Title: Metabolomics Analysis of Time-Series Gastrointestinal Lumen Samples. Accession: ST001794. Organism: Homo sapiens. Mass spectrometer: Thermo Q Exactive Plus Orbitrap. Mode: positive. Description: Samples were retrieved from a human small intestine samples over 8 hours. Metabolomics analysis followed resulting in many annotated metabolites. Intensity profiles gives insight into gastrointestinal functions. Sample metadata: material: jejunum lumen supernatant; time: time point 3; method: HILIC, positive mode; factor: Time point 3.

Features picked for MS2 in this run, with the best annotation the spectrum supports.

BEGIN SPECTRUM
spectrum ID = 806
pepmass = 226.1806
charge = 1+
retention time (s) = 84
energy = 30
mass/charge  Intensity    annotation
55.0546      6            C4H7+
57.0703      7            C4H9+
67.0545      9            C5H7+
69.0701      10           C5H9+
81.0701      27           C6H9+
83.0857      23           C6H11+
93.0702      10           C7H9+
95.0858      22           C7H11+
97.0650      7            C6H9O+
97.1015      15           C7H13+
107.0857     17           C8H11+
109.1016     6            C8H13+
111.0809     8            C7H11O+
114.0915     6            C6H12NO+
121.1015     12           C9H13+
131.0861     6
163.1483     32           C12H19+ (loss of CH5NO2)
173.1329     18
180.1751     47           C12H22N+ (loss of CH2O2)
181.1578     11
198.1858     10
226.1808     100          C13H24NO2+ (precursor)
END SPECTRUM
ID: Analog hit: FA 13:1;O2 | [M+H-H2O]+ | delta -0.9840 | +HN -O. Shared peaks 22, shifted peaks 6. That gives C13H24NO2+. Likely change: O replaced by NH (such as acid to amide). Treat the relationship as a lead only.

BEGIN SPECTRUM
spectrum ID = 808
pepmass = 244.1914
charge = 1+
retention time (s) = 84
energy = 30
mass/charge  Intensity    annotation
57.0701      2
67.0544      3
69.0700      2
81.0702      7            C6H9+
83.0858      7            C6H11+
93.0699      3
95.0858      5            C7H11+
97.0648      3
97.1013      5            C7H13+
100.0759     2
107.0858     4            C8H11+
111.0808     3
121.1018     4            C9H13+
124.1122     2
163.1484     13           C12H19+ (loss of CH7NO3)
173.1320     3
180.1750     21           C12H22N+ (loss of CH2O2 + H2O)
181.1591     8            C12H21O+ (loss of CH5NO2)
198.1852     6            C12H24NO+ (loss of CH2O2)
208.1701     2
226.1807     100          C13H24NO2+ (loss of H2O)
227.1648     2
END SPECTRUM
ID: Ion C13H26NO3+, likely [M+H]+ of C13H25NO3; structure open. Likely class: Fatty Acyls. (p = 0.99).
Ranked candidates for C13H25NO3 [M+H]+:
- 21% 13-amino-13-oxotridecanoic acid, NC(=O)CCCCCCCCCCCC(=O)O (in silico)
- 79% not listed

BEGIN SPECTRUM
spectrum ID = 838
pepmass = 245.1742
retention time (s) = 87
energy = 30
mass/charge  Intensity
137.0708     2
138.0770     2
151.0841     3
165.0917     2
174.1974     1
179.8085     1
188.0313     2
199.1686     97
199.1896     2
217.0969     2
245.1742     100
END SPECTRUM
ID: Not annotated.

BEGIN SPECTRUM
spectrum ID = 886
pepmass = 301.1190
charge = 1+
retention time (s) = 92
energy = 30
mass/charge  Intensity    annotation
210.0917     2
212.0929     1
212.1080     2
213.1024     5            C13H13N2O+ (loss of C3H4O3)
226.0735     5
227.1184     12           C14H15N2O+ (loss of C2H2O3)
237.1024     2
238.0871     2
240.0893     8
241.0977     64           C14H13N2O2+ (loss of C2H4O2)
241.1195     1
255.1133     99           C15H15N2O2+ (loss of CH2O2)
257.1289     2
283.1083     100          C16H15N2O3+ (loss of H2O)
283.1349     2
301.1189     30           C16H17N2O4+ (precursor)
END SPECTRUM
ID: The ion is C16H17N2O4+. (p = 1.00)

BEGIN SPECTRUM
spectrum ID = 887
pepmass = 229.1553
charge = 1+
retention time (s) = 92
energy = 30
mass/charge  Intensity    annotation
61.0400      4
81.0699      3
93.0701      9            C7H9+
95.0494      1
107.0857     54           C8H11+
109.1015     5            C8H13+
123.1171     100          C9H15+
133.1015     12           C10H13+ (loss of CH8N2O3)
150.1282     1
151.1121     29           C10H15O+ (loss of CH6N2O2)
168.1390     2
169.1227     30           C10H17O2+ (loss of CH4N2O)
193.1344     3
194.1183     2
211.1449     6            C11H19N2O2+ (loss of H2O)
229.1550     2            C11H21N2O3+ (precursor)
END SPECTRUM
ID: Ion C11H21N2O3+, likely [M+H]+ of C11H20N2O3; structure open. (p = 0.97)

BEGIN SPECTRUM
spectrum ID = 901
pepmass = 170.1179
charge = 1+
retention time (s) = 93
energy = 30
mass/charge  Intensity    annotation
55.0546      19           C4H7+
67.0544      11           C5H7+
69.0701      9            C5H9+
79.0544      11           C6H7+ (loss of C3H9NO2)
81.0700      10           C6H9+ (loss of C3H7NO2)
83.0857      38           C6H11+ (loss of C3H5NO2)
92.0497      21           C6H6N+ (loss of C3H10O2)
93.0576      7            C6H7N+•
93.0698      7            C7H9+ (loss of C2H7NO2)
95.0488      6            C6H7O+ (loss of C3H9NO)
97.1014      63           C7H13+ (loss of C2H3NO2)
107.0859     56           C8H11+ (loss of CH5NO2)
109.1015     6            C8H13+ (loss of CH3NO2)
111.0808     8            C7H11O+ (loss of C2H5NO)
124.1120     28           C8H14N+ (loss of CH2O2)
125.0962     63           C8H13O+ (loss of CH3NO)
135.0802     25           C9H11O+ (loss of H2O + NH3)
141.0007     9
142.1226     28           C8H16NO+ (loss of CO)
152.1072     6            C9H14NO+ (loss of H2O)
153.0915     23           C9H13O2+ (loss of NH3)
170.1174     100          C9H16NO2+ (precursor)
END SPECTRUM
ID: The ion is C9H16NO2+. (p = 1.00).
Ranked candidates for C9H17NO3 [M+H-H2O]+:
- 10% 9-amino-9-oxononanoic acid, NC(=O)CCCCCCCC(=O)O
- 90% not listed

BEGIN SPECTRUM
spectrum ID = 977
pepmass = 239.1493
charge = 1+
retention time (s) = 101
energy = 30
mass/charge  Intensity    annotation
89.0599      100          C4H9O2+
107.0708     2
133.0862     43           C6H13O3+
151.0973     2
177.1125     3
239.1486     9            C10H23O6+ (precursor)
END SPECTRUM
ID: The ion is C10H23O6+. Likely class: Organooxygen compounds. (p = 1.00)

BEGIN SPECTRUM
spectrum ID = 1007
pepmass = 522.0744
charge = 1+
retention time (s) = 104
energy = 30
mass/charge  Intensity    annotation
123.0443     74           C7H7O2+
137.0601     56           C8H9O2+
149.0608     5            C9H9O2+
161.0604     17           C10H9O2+
163.0760     6            C10H11O2+
175.0759     48           C11H11O2+
187.0759     15           C12H11O2+
189.0921     25           C12H13O2+
203.0014     100          C7H7O5S+
217.0183     8
221.0819     7            C12H13O4+
241.0181     4            C10H9O5S+
255.0339     15
271.0286     15           C11H11O6S+
297.1145     6
301.0383     29           C12H13O7S+
309.1139     6
315.0540     19           C13H15O7S+
324.3323     5
327.1233     6
377.0694     21           C18H17O7S+
407.0800     53
END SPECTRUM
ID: Ion C19H24NO12S2+, likely [M+NH4]+ of C19H20O12S2; structure open. Likely class: Furanoid lignans. (p = 0.98).
Ranked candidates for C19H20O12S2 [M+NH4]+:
- 9% COc1cc(C2OCC3C(c4ccc(OS(=O)(=O)O)c(O)c4)OCC23)ccc1OS(=O)(=O)O (in silico)
- 6% COc1cc(C2OCC3C(c4ccc(O)c(OS(=O)(=O)O)c4)OCC23)ccc1OS(=O)(=O)O (in silico)
- 85% not listed

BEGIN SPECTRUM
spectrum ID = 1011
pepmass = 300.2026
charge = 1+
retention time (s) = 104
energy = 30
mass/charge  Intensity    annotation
89.0599      100          C4H9O2+ from *CCOCCO
125.0220     2
133.0862     55           C6H13O3+ from *CCOCCOCCO
172.8043     2
177.1132     19
180.0442     2
195.1237     2
198.0566     7
239.1484     2
263.7943     2
272.1472     7
283.1757     57           C12H27O7+ (loss of NH3)
END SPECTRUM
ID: [M+NH4]+ of C12H26O7: Hexaethylene glycol, OCCOCCOCCOCCOCCOCCO. (p = 0.94).
Ranked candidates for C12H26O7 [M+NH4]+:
- 94% Hexaethylene glycol, OCCOCCOCCOCCOCCOCCO
- 6% not listed

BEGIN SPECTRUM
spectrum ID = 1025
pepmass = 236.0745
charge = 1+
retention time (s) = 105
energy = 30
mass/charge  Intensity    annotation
95.0497      5            C6H7O+
113.1500     6
119.8578     5
137.1207     5
141.0007     32           C6H5O2S+ (loss of C6H9N)
190.0866     28           C11H12NO2+ (loss of CH2S)
197.8105     24
219.0479     100          C12H11O2S+ (loss of NH3)
END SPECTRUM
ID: The ion is C12H14NO2S+. Likely class: Benzene and substituted derivatives. (p = 1.00)

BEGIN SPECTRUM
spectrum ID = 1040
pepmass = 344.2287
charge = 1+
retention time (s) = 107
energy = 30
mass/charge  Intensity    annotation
71.0735      2
87.0440      2
89.0599      100          C4H9O2+ from *CCOCCO
107.0706     2
133.0862     64           C6H13O3+ from *CCOCCOCCO
176.0364     1
177.1127     21           C8H17O4+ from *CCOCCOCCOCCO
196.9073     3
196.9281     6
221.1383     2
239.1502     3
283.1758     2
304.1668     2
312.1050     2
327.2024     51           C14H31O8+ (loss of NH3)
336.3935     2
END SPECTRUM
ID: [M+NH4]+ of C14H30O8: heptaethylene glycol, OCCOCCOCCOCCOCCOCCOCCO. Likely class: Organooxygen compounds. (p = 0.96).
Ranked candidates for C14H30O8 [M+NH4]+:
- 96% heptaethylene glycol, OCCOCCOCCOCCOCCOCCOCCO
- 4% not listed

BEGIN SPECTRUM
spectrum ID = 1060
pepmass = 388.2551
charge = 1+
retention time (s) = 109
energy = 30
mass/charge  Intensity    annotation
51.8943      2
89.0599      100          C4H9O2+ from *CCOCCO
133.0862     64           C6H13O3+ from *CCOCCOCCO
177.1123     21           C8H17O4+ from *CCOCCOCCOCCO
205.0147     2
205.0366     2
221.1375     2
327.2014     2
371.2279     44           C16H35O9+ (loss of NH3)
END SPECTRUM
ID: [M+NH4]+ of C16H34O9: Octaethylene glycol, OCCOCCOCCOCCOCCOCCOCCOCCO. (p = 0.92).
Ranked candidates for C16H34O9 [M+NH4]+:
- 92% Octaethylene glycol, OCCOCCOCCOCCOCCOCCOCCOCCO
- 8% not listed
